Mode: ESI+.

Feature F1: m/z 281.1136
120.081 ... 100
121.084 ... 5
166.087 ... 65 = C9H12NO2+
189.102 ... 4
200.071 ... 8 = C12H10NO2+
217.056 ... 6
218.082 ... 4
235.108 ... 72 = C12H15N2O3+
236.112 ... 5
246.077 ... 6 = C13H12NO4+
281.114 ... 18 = C13H17N2O5+ precursor
Annotation: Level 3: C13H16N2O5 | [M+H]+ | Asp-Phe or isomer | NC(CC(=O)O)C(=O)NC(Cc1ccccc1)C(=O)O. Observed at 83 s.

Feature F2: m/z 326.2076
118.065 ... 7 = C8H8N+
120.081 ... 5
126.055 ... 7 = C6H8NO2+
164.071 ... 45 = C9H10NO2+
183.149 ... 5 = C10H19N2O+
195.113 ... 6 = C10H15N2O2+
209.129 ... 11 = C11H17N2O2+
211.144 ... 4 = C11H19N2O2+
213.124 ... 14 = C10H17N2O3+
229.155 ... 100 = C11H21N2O3+
230.159 ... 7
308.161 ... 7
326.208 ... 57 = C16H28N3O4+ precursor
Annotation: Likely formula C16H27N3O4 ([M+H]+, ion C16H28N3O4+). Class: Polypeptides. Estimated probability 0.95. Observed at 93 s.

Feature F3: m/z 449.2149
112.087 ... 4 = C5H10N3+
116.071 ... 3 = C5H10NO2+
120.081 ... 3
129.102 ... 5
141.102 ... 11 = C7H13N2O+
183.124 ... 12 = C8H15N4O+
223.119 ... 3
229.119 ... 3 = C10H17N2O4+
241.130 ... 3 = C10H17N4O3+
249.124 ... 12 = C13H17N2O3+
258.156 ... 21 = C10H20N5O3+
284.136 ... 4 = C11H18N5O4+
302.146 ... 11 = C11H20N5O5+
318.144 ... 3 = C16H20N3O4+
346.177 ... 11 = C18H24N3O4+
387.166 ... 3 = C19H23N4O5+
388.198 ... 15 = C19H26N5O4+
405.225 ... 63 = C19H29N6O4+
406.228 ... 8
432.188 ... 3 = C20H26N5O6+
449.215 ... 100 = C20H29N6O6+ precursor
Annotation: Likely formula C20H28N6O6 ([M+H]+, ion C20H29N6O6+). Estimated probability 0.97. Observed at 103 s.

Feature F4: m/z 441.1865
120.081 ... 10
129.102 ... 5
132.066 ... 69 = C5H10NO3+
134.097 ... 4 = C9H12N+
162.092 ... 97 = C10H12NO+
163.095 ... 6
169.134 ... 7 = C9H17N2O+
213.124 ... 7 = C10H17N2O3+
231.134 ... 6 = C10H19N2O4+
259.144 ... 10 = C15H19N2O2+
264.123 ... 7 = C14H18NO4+
266.114 ... 10
279.134 ... 24 = C14H19N2O4+
321.145 ... 100 = C16H21N2O5+
322.149 ... 10
337.187 ... 12
357.145 ... 25 = C19H21N2O5+
405.166 ... 12 = C20H25N2O7+
Annotation: Likely formula C20H28N2O9 ([M+H]+, ion C20H29N2O9+). Class: Carboxylic acids and derivatives. Estimated probability 0.97. Observed at 90 s.

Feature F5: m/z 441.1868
110.071 ... 7
112.076 ... 77 = C6H10NO+
116.071 ... 19 = C5H10NO2+
127.087 ... 9 = C6H11N2O+
129.102 ... 7
132.066 ... 7 = C5H10NO3+
155.082 ... 7 = C7H11N2O2+
162.092 ... 5 = C10H12NO+
169.134 ... 5 = C9H17N2O+
178.086 ... 31 = C10H12NO2+
213.124 ... 11 = C10H17N2O3+
215.140 ... 9 = C10H19N2O3+
245.114 ... 50 = C10H17N2O5+
279.134 ... 41 = C14H19N2O4+
321.145 ... 100 = C16H21N2O5+
322.149 ... 16
357.145 ... 32 = C19H21N2O5+
358.145 ... 6
387.155 ... 5 = C20H23N2O6+
405.166 ... 75 = C20H25N2O7+
406.169 ... 10
423.177 ... 7 = C20H27N2O8+
Annotation: Likely formula C20H28N2O9 ([M+H]+, ion C20H29N2O9+). Class: Carboxylic acids and derivatives. Estimated probability 0.94. Observed at 54 s.

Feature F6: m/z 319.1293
110.072 ... 1
116.071 ... 1 = C5H10NO2+
120.081 ... 1
129.102 ... 1
159.092 ... 1 = C10H11N2+
160.097 ... 2 = C7H14NO3+
173.092 ... 2 = C7H13N2O3+
173.129 ... 2
209.071 ... 1 = C13H9N2O+
211.087 ... 28 = C13H11N2O+
212.090 ... 2
241.097 ... 6 = C14H13N2O2+
247.087 ... 3 = C16H11N2O+
255.114 ... 1 = C15H15N2O2+
265.098 ... 7 = C16H13N2O2+
283.108 ... 3 = C16H15N2O3+
301.119 ... 28 = C16H17N2O4+
302.122 ... 3
303.098 ... 1 = C15H15N2O5+
319.129 ... 100 = C16H19N2O5+ precursor
Annotation: Tentative composition C16H19N2O5+. Estimated probability 0.65. Observed at 90 s.

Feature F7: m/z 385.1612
120.081 ... 25
166.086 ... 100 = C9H12NO2+
167.090 ... 5
177.102 ... 29 = C10H13N2O+
201.102 ... 17 = C12H13N2O+
208.097 ... 5 = C11H14NO3+
219.113 ... 26 = C12H15N2O2+
223.108 ... 50 = C11H15N2O3+
247.108 ... 12 = C13H15N2O3+
255.113 ... 7 = C15H15N2O2+
265.119 ... 63 = C13H17N2O4+
266.122 ... 5
272.136 ... 5
301.119 ... 41 = C16H17N2O4+
Annotation: Likely formula C17H24N2O8 ([M+H]+, ion C17H25N2O8+). Class: Carboxylic acids and derivatives. Estimated probability 1.00. Observed at 83 s.

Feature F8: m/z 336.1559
120.081 ... 26
132.066 ... 100 = C5H10NO3+
177.102 ... 50 = C10H13N2O+
189.087 ... 40 = C7H13N2O4+
205.097 ... 5 = C11H13N2O2+
233.129 ... 4 = C13H17N2O2+
Annotation: Likely formula C16H21N3O5 ([M+H]+, ion C16H22N3O5+). Class: Carboxylic acids and derivatives. Estimated probability 0.98. Observed at 82 s.
Candidates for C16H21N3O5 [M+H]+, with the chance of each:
  NC(Cc1ccccc1)C(=O)NCC(=O)N1CC(O)CC1C(=O)O (in silico), p=0.21
  none of these, p=0.79

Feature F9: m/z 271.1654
112.076 ... 100 = C6H10NO+
174.113 ... 15 = C8H16NO3+
225.160 ... 13 = C12H21N2O2+
253.155 ... 5 = C13H21N2O3+
271.165 ... 68 = C13H23N2O4+ precursor
Annotation: Likely formula C13H22N2O4 ([M+H]+, ion C13H23N2O4+). Class: Carboxylic acids and derivatives. Estimated probability 0.98. Observed at 90 s.

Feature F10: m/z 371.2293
129.102 ... 100
132.102 ... 4 = C6H14NO2+
195.113 ... 4 = C10H15N2O2+
222.124 ... 24 = C11H16N3O2+
223.108 ... 9 = C11H15N2O3+
240.135 ... 99 = C11H18N3O3+
241.139 ... 5
258.145 ... 27 = C11H20N3O4+
353.219 ... 6 = C17H29N4O4+
371.229 ... 54 = C17H31N4O5+ precursor
Annotation: Ion formula C17H31N4O5+; adduct and structure open. Estimated probability 1.00. Observed at 97 s.

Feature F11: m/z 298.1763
110.071 ... 9 = C5H8N3+
112.112 ... 7 = C7H14N+
115.087 ... 7 = C5H11N2O+
120.081 ... 7
129.102 ... 8
136.076 ... 7 = C8H10NO+
141.102 ... 35 = C7H13N2O+
165.055 ... 6 = C9H9O3+
167.155 ... 100 = C10H19N2+
168.158 ... 6
183.113 ... 8 = C9H15N2O2+
195.149 ... 75 = C11H19N2O+
201.124 ... 44 = C9H17N2O3+
211.145 ... 6 = C11H19N2O2+
223.144 ... 65 = C12H19N2O2+
224.038 ... 8
228.087 ... 7
232.061 ... 6
251.148 ... 19
252.087 ... 6
252.150 ... 6
298.178 ... 46 = C14H24N3O4+ precursor
Annotation: Tentative composition C14H24N3O4+. Estimated probability 0.52. Observed at 56 s.

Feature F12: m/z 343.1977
115.087 ... 100 = C5H11N2O+
183.113 ... 6 = C9H15N2O2+
201.124 ... 52 = C9H17N2O3+
229.119 ... 10 = C10H17N2O4+
Annotation: Likely formula C15H26N4O5 ([M+H]+, ion C15H27N4O5+). Estimated probability 0.96. Observed at 97 s.

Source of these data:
Organism: Lysinibacillus sp. BK089
MS platform: Q Exactive
Method: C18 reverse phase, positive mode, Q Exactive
Strain: Lysinibacillus sp. BK089
Extract: methanol-water (1:1)
Medium: R2A
Material: culture supernatant
Study: Populus trees 153 microbial isolates
Tags: Populus tree, Plant-microbiome
